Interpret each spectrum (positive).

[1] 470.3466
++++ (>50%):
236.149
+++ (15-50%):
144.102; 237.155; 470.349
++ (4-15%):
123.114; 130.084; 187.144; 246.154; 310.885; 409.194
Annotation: The ion is C26H48NO6+. Estimated probability 0.90. RT 348 s.
Peak assignments: 144.102 C7H14NO2+; 236.149 C10H22NO5+; 470.349 C26H48NO6+ precursor

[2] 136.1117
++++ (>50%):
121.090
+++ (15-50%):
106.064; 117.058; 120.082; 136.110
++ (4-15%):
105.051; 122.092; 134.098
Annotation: The ion is C9H14N+. Estimated probability 0.92. RT 349 s.
Peak assignments: 106.064 C7H8N+ (C2H6 lost); 120.082 C8H10N+ (CH4 lost)

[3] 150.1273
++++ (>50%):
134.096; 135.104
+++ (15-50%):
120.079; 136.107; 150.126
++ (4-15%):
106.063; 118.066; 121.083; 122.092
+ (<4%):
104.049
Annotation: The ion is C10H16N+. Estimated probability 1.00. RT 294 s.
Peak assignments: 134.096 C9H12N+ (CH4 lost); 150.126 C10H16N+ precursor

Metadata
Organism: Acropora yongei
Mass spectrometer: maXis
Preparation in this study: Coral tissue extracted in 70% methanol, amitriptyline standard added, methanol blanks on 96-well plates; UPLC C18 with maXis Q-TOF, positive ESI, data-dependent MS/MS.
Extract: 70% methanol
Method: C18 UPLC, positive ESI, maXis Q-TOF
Material: coral tissue extract
Title: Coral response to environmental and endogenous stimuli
